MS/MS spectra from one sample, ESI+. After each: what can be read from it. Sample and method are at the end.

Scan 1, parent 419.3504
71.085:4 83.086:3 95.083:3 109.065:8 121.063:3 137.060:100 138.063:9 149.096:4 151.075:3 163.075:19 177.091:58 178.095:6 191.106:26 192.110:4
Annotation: Ion C27H47O3+, likely [M+H]+ of C27H46O3; structure open. Likely class: Prenol lipids. (p = 0.96). Retention time: 25.7 min.
Annotated peaks: 71.085 C5H11+ | 109.065 C7H9O+ | 137.060 C8H9O2+ | 149.096 C10H13O+ | 163.075 C10H11O2+ | 177.091 C11H13O2+ | 191.106 C12H15O2+
Ranked candidates for C27H46O3 [M+H]+: Cc1cc(O)cc2c1OC(C)(CCCC(C)CCCC(C)CCCC(C)CO)CC2, p=0.49 | something else, p=0.51

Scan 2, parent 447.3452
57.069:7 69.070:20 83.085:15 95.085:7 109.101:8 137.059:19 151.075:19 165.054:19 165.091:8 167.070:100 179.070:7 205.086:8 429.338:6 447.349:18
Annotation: Ion formula C28H47O4+; adduct and structure open. (p = 0.91). Retention time: 25.8 min.
Annotated peaks: 57.069 C4H9+ | 69.070 C5H9+ | 83.085 C6H11+ | 95.085 C7H11+ | 109.101 C8H13+ | 137.059 C8H9O2+ | 151.075 C9H11O2+ | 165.054 C9H9O3+ | 165.091 C10H13O2+ | 167.070 C9H11O3+ | 179.070 C10H11O3+ | 205.086 C12H13O3+ | 447.349 precursor

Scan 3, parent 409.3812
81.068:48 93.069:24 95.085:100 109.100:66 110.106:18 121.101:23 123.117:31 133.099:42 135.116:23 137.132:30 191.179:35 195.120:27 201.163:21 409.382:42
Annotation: Ion formula C30H49+; adduct and structure open. (p = 0.96). Retention time: 26.3 min.
Annotated peaks: 93.069 C7H9+ | 95.085 C7H11+ | 109.100 C8H13+ | 121.101 C9H13+ | 123.117 C9H15+ | 135.116 C10H15+ | 137.132 C10H17+ | 191.179 C14H23+ | 201.163 C15H21+ | 409.382 precursor
Ranked candidates for C30H48 [M+H]+: CC(C)C1=C2CCC3(C)C(CC=C4C5CC(C)(C)CCC5(C)CCC43C)C2(C)CC1, p=0.09 | C=C(C)C1CCC2(C)CCC3(C)C(CCC4C5(C)CCC(=C(C)C)C5CCC43C)C12, p=0.05 | CC(C)C1CCC2C1(C)CCC1(C)C3=CC=C4C(C)(C)CCCC4(C)C3CCC21C, p=0.03 | something else, p=0.83

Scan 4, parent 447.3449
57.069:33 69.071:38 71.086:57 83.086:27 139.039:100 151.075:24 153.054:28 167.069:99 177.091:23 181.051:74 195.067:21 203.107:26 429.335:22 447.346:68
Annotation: Ion formula C28H47O4+; adduct and structure open. (p = 0.99). Retention time: 27.0 min.
Annotated peaks: 57.069 C4H9+ | 69.071 C5H9+ | 71.086 C5H11+ | 83.086 C6H11+ | 139.039 C7H7O3+ | 151.075 C9H11O2+ | 153.054 C8H9O3+ | 167.069 C9H11O3+ | 177.091 C11H13O2+ | 203.107 C13H15O2+ | 429.335 C28H45O3+ loss of H2O | 447.346 precursor

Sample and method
Sample origin: Nepenthes x ventrata
Mass spectrometer: Bruker Daltonics maXis series
Study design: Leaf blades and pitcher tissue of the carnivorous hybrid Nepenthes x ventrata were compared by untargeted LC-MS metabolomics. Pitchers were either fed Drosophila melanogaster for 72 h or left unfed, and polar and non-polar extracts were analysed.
Extract: polar (methanol buffer)
Method: concentrated injection, positive mode
Treatment: fed Drosophila melanogaster
Material: leaf blade
Time: 72 h
Study: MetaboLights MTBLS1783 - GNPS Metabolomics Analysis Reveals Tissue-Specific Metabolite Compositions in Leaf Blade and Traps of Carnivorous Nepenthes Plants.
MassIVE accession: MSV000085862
